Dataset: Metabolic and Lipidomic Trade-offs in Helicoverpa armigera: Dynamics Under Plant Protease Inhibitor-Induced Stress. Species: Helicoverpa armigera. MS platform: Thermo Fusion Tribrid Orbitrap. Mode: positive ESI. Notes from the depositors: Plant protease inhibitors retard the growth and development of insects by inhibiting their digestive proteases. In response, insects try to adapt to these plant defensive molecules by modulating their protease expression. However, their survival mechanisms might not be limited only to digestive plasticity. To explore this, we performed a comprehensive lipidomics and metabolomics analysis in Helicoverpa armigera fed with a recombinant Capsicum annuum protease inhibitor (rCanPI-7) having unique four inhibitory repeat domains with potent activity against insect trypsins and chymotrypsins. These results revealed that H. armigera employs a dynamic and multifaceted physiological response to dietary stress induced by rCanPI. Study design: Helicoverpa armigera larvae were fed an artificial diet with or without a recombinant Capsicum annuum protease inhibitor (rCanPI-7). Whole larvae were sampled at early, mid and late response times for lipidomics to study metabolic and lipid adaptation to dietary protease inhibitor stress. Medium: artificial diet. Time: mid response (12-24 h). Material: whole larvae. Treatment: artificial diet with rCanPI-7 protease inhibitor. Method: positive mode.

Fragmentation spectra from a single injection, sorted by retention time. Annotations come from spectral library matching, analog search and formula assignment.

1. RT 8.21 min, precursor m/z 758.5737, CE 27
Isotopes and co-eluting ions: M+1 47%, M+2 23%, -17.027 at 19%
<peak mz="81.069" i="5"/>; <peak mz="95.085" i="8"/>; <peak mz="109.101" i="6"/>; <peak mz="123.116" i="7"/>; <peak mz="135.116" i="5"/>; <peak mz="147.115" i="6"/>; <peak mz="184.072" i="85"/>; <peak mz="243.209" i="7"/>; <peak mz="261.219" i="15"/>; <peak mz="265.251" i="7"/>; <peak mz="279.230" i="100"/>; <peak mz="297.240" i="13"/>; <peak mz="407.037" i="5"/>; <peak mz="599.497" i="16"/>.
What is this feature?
phosphatidylcholine; PC 34:2; C42H80NO8P; [M+H]+.
Assigned peaks: 297.240 C18H33O3+ | 279.230 C18H31O2+ | 265.251 C18H33O+ | 261.219 C18H29O+ | 243.209 C18H27+ | 184.072 C5H15NO4P+ | 147.115 C11H15+ | 135.116 C10H15+ | 123.116 C9H15+ | 109.101 C8H13+ | 95.085 C7H11+ | 81.069 C6H9+

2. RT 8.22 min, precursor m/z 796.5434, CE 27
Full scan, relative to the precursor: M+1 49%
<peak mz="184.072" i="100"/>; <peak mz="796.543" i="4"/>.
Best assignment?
C44H79NO9P+; most likely C44H78NO9P as [M+H]+. No structure assigned. Likely class: Glycerophospholipids.
Assigned peaks: 796.543 C44H79NO9P+ (precursor) | 184.072 C5H15NO4P+

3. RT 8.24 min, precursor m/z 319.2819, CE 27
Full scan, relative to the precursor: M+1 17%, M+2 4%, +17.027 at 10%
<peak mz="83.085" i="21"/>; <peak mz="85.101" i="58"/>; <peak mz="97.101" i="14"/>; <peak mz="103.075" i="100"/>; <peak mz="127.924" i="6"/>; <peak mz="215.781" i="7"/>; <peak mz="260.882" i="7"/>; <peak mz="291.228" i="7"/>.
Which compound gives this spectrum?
C18H39O4+; most likely C18H38O4 as [M+H]+. No structure assigned. Likely class: Organooxygen compounds.
Chance of each structure for C18H38O4 [M+H]+: 1-[2-[2-(2-methoxyethoxy)ethoxy]ethoxy]undecane, CCCCCCCCCCCOCCOCCOCCOC, p=0.11 | not listed, p=0.89
Assigned peaks: 103.075 C5H11O2+ | 97.101 C7H13+ | 85.101 C6H13+ | 83.085 C6H11+

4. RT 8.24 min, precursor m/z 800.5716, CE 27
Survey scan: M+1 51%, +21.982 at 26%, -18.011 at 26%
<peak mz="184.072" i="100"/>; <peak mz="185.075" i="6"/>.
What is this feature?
Unassigned.

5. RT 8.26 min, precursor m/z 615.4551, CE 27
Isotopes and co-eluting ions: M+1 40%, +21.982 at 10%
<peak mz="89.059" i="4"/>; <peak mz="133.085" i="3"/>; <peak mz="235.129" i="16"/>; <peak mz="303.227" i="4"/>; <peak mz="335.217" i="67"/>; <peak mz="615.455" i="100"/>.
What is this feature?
C36H64NaO6+; most likely C36H64O6 as [M+Na]+. No structure assigned.
Assigned peaks: 615.455 C36H64NaO6+ (precursor) | 335.217 C18H32NaO4+ | 303.227 C18H32NaO2+ | 235.129 C12H20NaO3+

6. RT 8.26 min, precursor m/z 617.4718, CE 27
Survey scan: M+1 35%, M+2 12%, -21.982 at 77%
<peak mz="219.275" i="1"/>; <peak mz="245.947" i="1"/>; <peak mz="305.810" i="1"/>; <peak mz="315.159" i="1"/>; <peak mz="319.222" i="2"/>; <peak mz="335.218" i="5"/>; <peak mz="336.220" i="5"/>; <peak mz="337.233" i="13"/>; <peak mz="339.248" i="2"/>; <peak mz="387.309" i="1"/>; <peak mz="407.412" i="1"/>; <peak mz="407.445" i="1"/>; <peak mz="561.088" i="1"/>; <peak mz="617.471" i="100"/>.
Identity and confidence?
Unknown.

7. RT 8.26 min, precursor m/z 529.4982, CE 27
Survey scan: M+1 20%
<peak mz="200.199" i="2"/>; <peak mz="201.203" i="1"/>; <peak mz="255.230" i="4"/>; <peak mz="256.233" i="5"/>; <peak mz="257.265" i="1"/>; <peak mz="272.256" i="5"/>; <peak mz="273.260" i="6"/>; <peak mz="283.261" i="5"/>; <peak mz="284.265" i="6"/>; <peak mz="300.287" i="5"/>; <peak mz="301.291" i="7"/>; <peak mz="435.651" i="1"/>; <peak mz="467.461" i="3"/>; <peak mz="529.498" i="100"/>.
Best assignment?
No annotation.

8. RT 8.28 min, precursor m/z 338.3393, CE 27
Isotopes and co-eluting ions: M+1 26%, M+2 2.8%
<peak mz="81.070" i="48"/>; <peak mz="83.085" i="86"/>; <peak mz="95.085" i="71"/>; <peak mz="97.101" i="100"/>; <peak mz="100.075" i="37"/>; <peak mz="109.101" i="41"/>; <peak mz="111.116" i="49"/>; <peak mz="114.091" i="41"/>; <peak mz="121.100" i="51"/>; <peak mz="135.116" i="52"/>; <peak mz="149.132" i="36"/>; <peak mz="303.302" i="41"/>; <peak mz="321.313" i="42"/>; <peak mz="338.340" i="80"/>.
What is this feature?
Ion formula C22H44NO+; adduct and structure open. Likely class: Fatty Acyls.
Assigned peaks: 338.340 C22H44NO+ (precursor) | 321.313 C22H41O+ | 303.302 C22H39+ | 149.132 C11H17+ | 135.116 C10H15+ | 121.100 C9H13+ | 114.091 C6H12NO+ | 111.116 C8H15+ | 109.101 C8H13+ | 100.075 C5H10NO+ | 97.101 C7H13+ | 95.085 C7H11+ | 83.085 C6H11+ | 81.070 C6H9+

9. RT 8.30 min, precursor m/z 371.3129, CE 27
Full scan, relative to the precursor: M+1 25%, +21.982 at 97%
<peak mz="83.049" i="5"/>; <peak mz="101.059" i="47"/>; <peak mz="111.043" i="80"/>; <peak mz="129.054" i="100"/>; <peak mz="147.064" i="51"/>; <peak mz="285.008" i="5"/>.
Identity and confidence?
C22H42O4, seen as [M+H]+. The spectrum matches Di(2-ethylhexyl) adipate, CCCCC(CC)COC(=O)CCCCC(=O)OCC(CC)CCCC (MSI level 2). Regioisomers cannot be ruled out by MS2.
Assigned peaks: 147.064 C6H11O4+ | 129.054 C6H9O3+ | 111.043 C6H7O2+ | 101.059 C5H9O2+ | 83.049 C5H7O+

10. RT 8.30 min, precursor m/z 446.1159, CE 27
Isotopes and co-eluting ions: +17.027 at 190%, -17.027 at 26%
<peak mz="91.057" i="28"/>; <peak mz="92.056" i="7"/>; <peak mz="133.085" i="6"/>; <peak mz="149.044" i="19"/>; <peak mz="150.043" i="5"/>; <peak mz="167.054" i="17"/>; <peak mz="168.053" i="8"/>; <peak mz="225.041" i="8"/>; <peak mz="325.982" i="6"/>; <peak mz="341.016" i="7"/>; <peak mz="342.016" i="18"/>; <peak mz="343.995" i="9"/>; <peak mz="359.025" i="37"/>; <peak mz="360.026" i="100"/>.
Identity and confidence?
Level 4: C17H17FN9O3S+.
Assigned peaks: 360.026 C13H7FN7O3S+ | 91.057 C4H11S+

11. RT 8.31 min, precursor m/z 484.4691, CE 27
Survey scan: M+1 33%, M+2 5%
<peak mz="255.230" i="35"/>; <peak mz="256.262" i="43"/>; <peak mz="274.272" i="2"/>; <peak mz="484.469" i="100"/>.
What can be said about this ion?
Ion formula C30H62NO3+; adduct and structure open.
Assigned peaks: 484.469 C30H62NO3+ (precursor) | 274.272 C16H36NO2+ | 256.262 C16H34NO+ | 255.230 C16H31O2+

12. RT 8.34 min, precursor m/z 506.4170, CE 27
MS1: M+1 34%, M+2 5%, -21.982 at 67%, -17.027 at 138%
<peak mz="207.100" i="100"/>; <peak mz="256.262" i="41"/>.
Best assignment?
Ion formula C31H56NO4+; adduct and structure open. Likely class: Prenol lipids.
Assigned peaks: 256.262 C16H34NO+ | 207.100 C12H15O3+

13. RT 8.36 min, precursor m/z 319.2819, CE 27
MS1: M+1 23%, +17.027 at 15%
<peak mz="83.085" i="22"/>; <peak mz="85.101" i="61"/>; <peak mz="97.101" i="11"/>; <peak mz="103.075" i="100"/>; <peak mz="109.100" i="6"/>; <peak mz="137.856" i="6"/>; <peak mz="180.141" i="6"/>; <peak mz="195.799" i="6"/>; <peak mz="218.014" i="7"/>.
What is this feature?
C18H39O4+; most likely C18H38O4 as [M+H]+. No structure assigned.
Chance of each structure for C18H38O4 [M+H]+: 1-[2-[2-(2-methoxyethoxy)ethoxy]ethoxy]undecane, CCCCCCCCCCCOCCOCCOCCOC, p=0.11 | not listed, p=0.89
Assigned peaks: 109.100 C8H13+ | 103.075 C5H11O2+ | 97.101 C7H13+ | 85.101 C6H13+ | 83.085 C6H11+

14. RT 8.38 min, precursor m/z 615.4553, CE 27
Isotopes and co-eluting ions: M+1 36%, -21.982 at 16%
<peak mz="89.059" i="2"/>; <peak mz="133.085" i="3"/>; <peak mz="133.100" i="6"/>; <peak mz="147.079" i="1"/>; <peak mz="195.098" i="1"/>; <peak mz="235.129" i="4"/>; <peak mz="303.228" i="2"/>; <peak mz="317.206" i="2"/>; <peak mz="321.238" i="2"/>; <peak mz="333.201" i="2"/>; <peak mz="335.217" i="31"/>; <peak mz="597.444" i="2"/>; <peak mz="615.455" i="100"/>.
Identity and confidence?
C36H64NaO6+; most likely C36H64O6 as [M+Na]+. No structure assigned.
Chance of each structure for C36H64O6 [M+Na]+: CCCCCCCCC=CCCCCCCC(OC(=O)CCCCCCCC=CCCCCCCCC(=O)O)C(=O)O, p=0.07 | 12-(12-hydroxy-2-oxooctadec-9-enoyl)oxyoctadec-9-enoic acid, CCCCCCC(O)CC=CCCCCCCC(=O)C(=O)OC(CC=CCCCCCCCC(=O)O)CCCCCC, p=0.04 | not listed, p=0.89
Assigned peaks: 615.455 C36H64NaO6+ (precursor) | 597.444 C36H62NaO5+ | 335.217 C18H32NaO4+ | 333.201 C18H30NaO4+ | 321.238 C18H34NaO3+ | 317.206 C18H30NaO3+ | 235.129 C12H20NaO3+ | 195.098 C9H16NaO3+ | 147.079 C10H11O+ | 133.100 C10H13+

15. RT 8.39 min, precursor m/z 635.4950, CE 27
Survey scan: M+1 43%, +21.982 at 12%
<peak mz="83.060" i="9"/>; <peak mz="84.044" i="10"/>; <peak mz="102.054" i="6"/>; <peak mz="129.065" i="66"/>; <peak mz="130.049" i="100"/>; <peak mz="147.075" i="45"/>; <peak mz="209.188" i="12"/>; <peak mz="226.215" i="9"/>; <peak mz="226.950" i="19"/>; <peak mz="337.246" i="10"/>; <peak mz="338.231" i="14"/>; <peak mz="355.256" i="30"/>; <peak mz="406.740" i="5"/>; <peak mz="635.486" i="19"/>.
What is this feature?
C37H67N2O6+; most likely C37H66N2O6 as [M+H]+. No structure assigned. Likely class: Carboxylic acids and derivatives.
Chance of each structure for C37H66N2O6 [M+H]+: CCCCCC=CCC=CCCCCCCCC(=O)OC(CCCCCC)CCCCCCC(=O)NC(CCC(N)=O)C(=O)O (in silico), p=0.20 | CCCCCC=CCC=CCCCCCCCC(=O)OC(CCCCCCCCCCC)CC(=O)NC(CCC(N)=O)C(=O)O (in silico), p=0.03 | not listed, p=0.77
Assigned peaks: 355.256 C19H35N2O4+ | 338.231 C19H32NO4+ | 337.246 C19H33N2O3+ | 226.215 C14H28NO+ | 209.188 C14H25O+ | 147.075 C5H11N2O3+ | 130.049 C5H8NO3+ | 129.065 C5H9N2O2+ | 102.054 C4H8NO2+ | 84.044 C4H6NO+ | 83.060 C4H7N2+

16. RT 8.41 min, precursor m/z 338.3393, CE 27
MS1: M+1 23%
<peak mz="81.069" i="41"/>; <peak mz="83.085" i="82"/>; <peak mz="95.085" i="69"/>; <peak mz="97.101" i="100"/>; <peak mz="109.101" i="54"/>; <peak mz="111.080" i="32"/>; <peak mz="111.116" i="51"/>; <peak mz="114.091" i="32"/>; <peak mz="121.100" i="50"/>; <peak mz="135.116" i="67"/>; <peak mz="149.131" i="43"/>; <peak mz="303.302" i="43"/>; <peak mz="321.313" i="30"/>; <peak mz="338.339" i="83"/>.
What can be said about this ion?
Ion formula C22H44NO+; adduct and structure open. Likely class: Fatty Acyls.
Assigned peaks: 338.339 C22H44NO+ (precursor) | 321.313 C22H41O+ | 303.302 C22H39+ | 149.131 C11H17+ | 135.116 C10H15+ | 121.100 C9H13+ | 114.091 C6H12NO+ | 111.116 C8H15+ | 111.080 C7H11O+ | 109.101 C8H13+ | 97.101 C7H13+ | 95.085 C7H11+ | 83.085 C6H11+ | 81.069 C6H9+

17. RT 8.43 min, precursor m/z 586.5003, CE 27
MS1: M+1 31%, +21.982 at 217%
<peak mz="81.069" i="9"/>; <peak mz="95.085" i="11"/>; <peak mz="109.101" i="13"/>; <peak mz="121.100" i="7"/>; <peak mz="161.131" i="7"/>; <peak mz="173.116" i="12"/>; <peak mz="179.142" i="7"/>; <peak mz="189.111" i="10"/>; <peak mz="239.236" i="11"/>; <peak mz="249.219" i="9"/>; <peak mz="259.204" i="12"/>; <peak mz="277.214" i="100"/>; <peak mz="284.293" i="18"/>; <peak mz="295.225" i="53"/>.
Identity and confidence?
C34H68NO6+; most likely C34H64O6 as [M+NH4]+. No structure assigned. Likely class: Fatty Acyls.
Assigned peaks: 295.225 C18H31O3+ | 284.293 C18H38NO+ | 277.214 C18H29O2+ | 259.204 C18H27O+ | 249.219 C17H29O+ | 239.236 C16H31O+ | 189.111 C9H17O4+ | 179.142 C12H19O+ | 173.116 C9H17O3+ | 161.131 C12H17+ | 121.100 C9H13+ | 109.101 C8H13+ | 95.085 C7H11+ | 81.069 C6H9+

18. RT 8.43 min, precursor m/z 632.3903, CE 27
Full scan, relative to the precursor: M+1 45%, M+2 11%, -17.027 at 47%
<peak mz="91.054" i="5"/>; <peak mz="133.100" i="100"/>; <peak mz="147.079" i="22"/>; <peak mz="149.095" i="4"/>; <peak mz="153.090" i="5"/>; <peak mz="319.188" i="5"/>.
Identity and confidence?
Not annotated.

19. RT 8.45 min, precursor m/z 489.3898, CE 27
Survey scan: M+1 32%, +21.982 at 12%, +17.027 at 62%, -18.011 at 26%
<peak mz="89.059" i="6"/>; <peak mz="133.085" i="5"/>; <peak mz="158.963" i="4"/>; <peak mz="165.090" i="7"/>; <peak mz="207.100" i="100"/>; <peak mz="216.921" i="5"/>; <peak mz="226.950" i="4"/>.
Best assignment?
Ion formula C31H53O4+; adduct and structure open. Likely class: Prenol lipids.
Assigned peaks: 207.100 C12H15O3+ | 165.090 C10H13O2+

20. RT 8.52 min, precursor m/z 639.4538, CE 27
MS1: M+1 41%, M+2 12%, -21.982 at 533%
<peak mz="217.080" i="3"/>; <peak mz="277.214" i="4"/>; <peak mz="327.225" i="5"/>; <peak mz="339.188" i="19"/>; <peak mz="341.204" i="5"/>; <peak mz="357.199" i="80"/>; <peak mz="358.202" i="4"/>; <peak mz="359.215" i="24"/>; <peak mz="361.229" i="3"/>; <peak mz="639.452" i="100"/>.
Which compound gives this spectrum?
No annotation.

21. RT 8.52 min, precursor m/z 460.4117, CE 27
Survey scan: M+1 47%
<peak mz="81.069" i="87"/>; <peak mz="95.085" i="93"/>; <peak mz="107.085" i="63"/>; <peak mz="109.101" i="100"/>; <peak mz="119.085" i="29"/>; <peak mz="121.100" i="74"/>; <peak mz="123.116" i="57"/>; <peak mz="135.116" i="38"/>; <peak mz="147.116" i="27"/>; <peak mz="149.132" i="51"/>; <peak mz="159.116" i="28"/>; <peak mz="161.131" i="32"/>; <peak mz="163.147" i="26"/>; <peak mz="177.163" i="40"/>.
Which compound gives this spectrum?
C30H54NO2+; most likely C30H50O2 as [M+NH4]+. No structure assigned.
Assigned peaks: 177.163 C13H21+ | 163.147 C12H19+ | 161.131 C12H17+ | 159.116 C12H15+ | 149.132 C11H17+ | 147.116 C11H15+ | 135.116 C10H15+ | 123.116 C9H15+ | 121.100 C9H13+ | 119.085 C9H11+ | 109.101 C8H13+ | 107.085 C8H11+ | 95.085 C7H11+ | 81.069 C6H9+

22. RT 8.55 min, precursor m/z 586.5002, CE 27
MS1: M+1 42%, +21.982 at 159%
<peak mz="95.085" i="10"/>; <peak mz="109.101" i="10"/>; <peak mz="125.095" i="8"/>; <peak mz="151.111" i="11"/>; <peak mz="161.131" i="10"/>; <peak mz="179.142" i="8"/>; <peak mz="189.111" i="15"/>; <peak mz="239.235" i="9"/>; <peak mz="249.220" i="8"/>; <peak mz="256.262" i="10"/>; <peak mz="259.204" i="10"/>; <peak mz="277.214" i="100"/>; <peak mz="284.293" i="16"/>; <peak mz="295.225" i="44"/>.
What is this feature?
C34H68NO6+; most likely C34H64O6 as [M+NH4]+. No structure assigned.
Assigned peaks: 295.225 C18H31O3+ | 284.293 C18H38NO+ | 277.214 C18H29O2+ | 259.204 C18H27O+ | 256.262 C16H34NO+ | 249.220 C17H29O+ | 239.235 C16H31O+ | 189.111 C9H17O4+ | 179.142 C12H19O+ | 161.131 C12H17+ | 151.111 C10H15O+ | 125.095 C8H13O+ | 109.101 C8H13+ | 95.085 C7H11+

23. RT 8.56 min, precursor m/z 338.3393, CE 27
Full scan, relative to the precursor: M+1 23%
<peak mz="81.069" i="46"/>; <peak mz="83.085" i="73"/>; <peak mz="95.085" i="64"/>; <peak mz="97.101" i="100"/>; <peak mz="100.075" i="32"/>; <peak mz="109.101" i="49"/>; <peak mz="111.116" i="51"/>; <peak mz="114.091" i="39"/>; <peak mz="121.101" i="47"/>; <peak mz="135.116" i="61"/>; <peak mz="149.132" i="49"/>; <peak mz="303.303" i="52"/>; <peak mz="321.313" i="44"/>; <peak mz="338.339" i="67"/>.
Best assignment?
Ion formula C22H44NO+; adduct and structure open. Likely class: Fatty Acyls. May be an in-source fragment.
Assigned peaks: 338.339 C22H44NO+ (precursor) | 321.313 C22H41O+ | 303.303 C22H39+ | 149.132 C11H17+ | 135.116 C10H15+ | 121.101 C9H13+ | 114.091 C6H12NO+ | 111.116 C8H15+ | 109.101 C8H13+ | 100.075 C5H10NO+ | 97.101 C7H13+ | 95.085 C7H11+ | 83.085 C6H11+ | 81.069 C6H9+

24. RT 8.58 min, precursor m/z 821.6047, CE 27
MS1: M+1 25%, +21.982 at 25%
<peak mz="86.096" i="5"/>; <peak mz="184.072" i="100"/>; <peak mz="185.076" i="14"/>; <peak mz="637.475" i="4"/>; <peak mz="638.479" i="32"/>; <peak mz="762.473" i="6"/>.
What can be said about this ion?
No annotation.

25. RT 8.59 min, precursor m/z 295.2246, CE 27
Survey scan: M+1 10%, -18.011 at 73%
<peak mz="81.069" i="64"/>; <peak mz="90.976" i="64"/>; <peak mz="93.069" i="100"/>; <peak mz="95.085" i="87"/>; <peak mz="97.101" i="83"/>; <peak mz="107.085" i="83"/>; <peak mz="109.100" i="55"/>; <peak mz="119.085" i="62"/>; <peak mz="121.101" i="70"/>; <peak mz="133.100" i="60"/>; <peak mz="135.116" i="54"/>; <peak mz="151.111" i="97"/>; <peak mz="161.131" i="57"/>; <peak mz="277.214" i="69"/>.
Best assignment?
Tentative composition C18H31O3+.
Assigned peaks: 277.214 C18H29O2+ | 161.131 C12H17+ | 151.111 C10H15O+ | 135.116 C10H15+ | 133.100 C10H13+ | 121.101 C9H13+ | 119.085 C9H11+ | 109.100 C8H13+ | 107.085 C8H11+ | 97.101 C7H13+ | 95.085 C7H11+ | 93.069 C7H9+ | 81.069 C6H9+

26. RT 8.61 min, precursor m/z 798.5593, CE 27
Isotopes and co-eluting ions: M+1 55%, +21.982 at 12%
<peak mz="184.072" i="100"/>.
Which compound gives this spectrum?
Lipid PC 36:4;O (C44H80NO9P, [M+H]+); chains and positions are not fixed.
Assigned peaks: 184.072 C5H15NO4P+

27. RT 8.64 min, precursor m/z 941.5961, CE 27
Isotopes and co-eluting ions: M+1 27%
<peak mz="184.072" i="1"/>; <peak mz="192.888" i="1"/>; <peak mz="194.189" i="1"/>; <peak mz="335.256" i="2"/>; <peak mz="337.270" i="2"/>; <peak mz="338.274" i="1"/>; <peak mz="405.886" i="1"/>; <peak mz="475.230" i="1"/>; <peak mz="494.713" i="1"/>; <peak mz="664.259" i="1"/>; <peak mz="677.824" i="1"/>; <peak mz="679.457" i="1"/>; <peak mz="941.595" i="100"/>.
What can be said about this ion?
Not annotated.

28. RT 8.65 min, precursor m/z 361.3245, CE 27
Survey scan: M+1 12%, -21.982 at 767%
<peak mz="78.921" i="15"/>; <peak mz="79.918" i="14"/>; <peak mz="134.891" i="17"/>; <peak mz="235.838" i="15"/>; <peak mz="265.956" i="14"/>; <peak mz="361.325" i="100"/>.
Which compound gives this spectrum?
Unknown.

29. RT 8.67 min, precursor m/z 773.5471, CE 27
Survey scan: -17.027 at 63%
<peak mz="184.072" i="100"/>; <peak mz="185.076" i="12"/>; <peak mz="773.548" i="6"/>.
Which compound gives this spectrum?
Unknown.

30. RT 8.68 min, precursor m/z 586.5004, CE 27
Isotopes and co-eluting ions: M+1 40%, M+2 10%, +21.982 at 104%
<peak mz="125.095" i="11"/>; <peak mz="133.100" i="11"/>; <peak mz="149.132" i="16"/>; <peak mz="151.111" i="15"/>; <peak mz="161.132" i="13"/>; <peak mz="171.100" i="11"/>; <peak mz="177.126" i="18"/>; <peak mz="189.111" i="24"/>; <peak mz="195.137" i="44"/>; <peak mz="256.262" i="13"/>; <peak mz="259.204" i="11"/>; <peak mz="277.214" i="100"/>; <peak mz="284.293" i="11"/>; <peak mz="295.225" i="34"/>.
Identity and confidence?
C34H68NO6+; most likely C34H64O6 as [M+NH4]+. No structure assigned. Likely class: Fatty Acyls.
Assigned peaks: 295.225 C18H31O3+ | 284.293 C18H38NO+ | 277.214 C18H29O2+ | 259.204 C18H27O+ | 256.262 C16H34NO+ | 195.137 C12H19O2+ | 189.111 C9H17O4+ | 177.126 C12H17O+ | 171.100 C9H15O3+ | 161.132 C12H17+ | 151.111 C10H15O+ | 149.132 C11H17+ | 133.100 C10H13+ | 125.095 C8H13O+

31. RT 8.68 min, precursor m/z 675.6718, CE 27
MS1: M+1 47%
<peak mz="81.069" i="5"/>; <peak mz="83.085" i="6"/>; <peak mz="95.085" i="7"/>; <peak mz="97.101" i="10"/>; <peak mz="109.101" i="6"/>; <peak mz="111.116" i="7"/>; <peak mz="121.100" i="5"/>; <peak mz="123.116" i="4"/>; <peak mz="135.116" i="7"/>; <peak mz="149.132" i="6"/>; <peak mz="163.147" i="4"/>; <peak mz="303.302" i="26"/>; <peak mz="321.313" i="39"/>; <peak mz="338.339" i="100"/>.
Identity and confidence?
Ion formula C44H87N2O2+; adduct and structure open. Likely class: Fatty Acyls.
Assigned peaks: 338.339 C22H44NO+ | 321.313 C22H41O+ | 303.302 C22H39+ | 163.147 C12H19+ | 149.132 C11H17+ | 135.116 C10H15+ | 123.116 C9H15+ | 121.100 C9H13+ | 111.116 C8H15+ | 109.101 C8H13+ | 97.101 C7H13+ | 95.085 C7H11+ | 83.085 C6H11+ | 81.069 C6H9+

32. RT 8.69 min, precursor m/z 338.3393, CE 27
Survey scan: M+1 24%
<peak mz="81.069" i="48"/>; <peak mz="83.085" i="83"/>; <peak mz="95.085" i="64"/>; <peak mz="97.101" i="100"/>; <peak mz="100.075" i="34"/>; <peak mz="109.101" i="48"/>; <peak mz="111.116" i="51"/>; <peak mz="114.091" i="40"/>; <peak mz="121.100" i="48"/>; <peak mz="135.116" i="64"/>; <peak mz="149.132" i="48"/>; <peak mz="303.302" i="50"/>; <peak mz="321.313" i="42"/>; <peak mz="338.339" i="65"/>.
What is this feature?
Ion formula C22H44NO+; adduct and structure open. May be an in-source fragment.
Assigned peaks: 338.339 C22H44NO+ (precursor) | 321.313 C22H41O+ | 303.302 C22H39+ | 149.132 C11H17+ | 135.116 C10H15+ | 121.100 C9H13+ | 114.091 C6H12NO+ | 111.116 C8H15+ | 109.101 C8H13+ | 100.075 C5H10NO+ | 97.101 C7H13+ | 95.085 C7H11+ | 83.085 C6H11+ | 81.069 C6H9+

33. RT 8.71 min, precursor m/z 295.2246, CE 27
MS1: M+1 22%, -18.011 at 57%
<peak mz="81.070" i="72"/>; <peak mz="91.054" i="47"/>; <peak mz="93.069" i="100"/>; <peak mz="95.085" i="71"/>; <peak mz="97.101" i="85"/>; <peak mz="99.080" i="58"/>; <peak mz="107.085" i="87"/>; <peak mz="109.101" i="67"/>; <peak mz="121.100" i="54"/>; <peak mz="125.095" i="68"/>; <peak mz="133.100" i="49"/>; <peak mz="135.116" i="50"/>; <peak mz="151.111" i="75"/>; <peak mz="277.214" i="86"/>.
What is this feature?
Ion formula C18H31O3+; adduct and structure open. Likely class: Fatty Acyls.
Assigned peaks: 277.214 C18H29O2+ | 151.111 C10H15O+ | 135.116 C10H15+ | 133.100 C10H13+ | 125.095 C8H13O+ | 121.100 C9H13+ | 109.101 C8H13+ | 107.085 C8H11+ | 99.080 C6H11O+ | 97.101 C7H13+ | 95.085 C7H11+ | 93.069 C7H9+ | 91.054 C7H7+ | 81.070 C6H9+
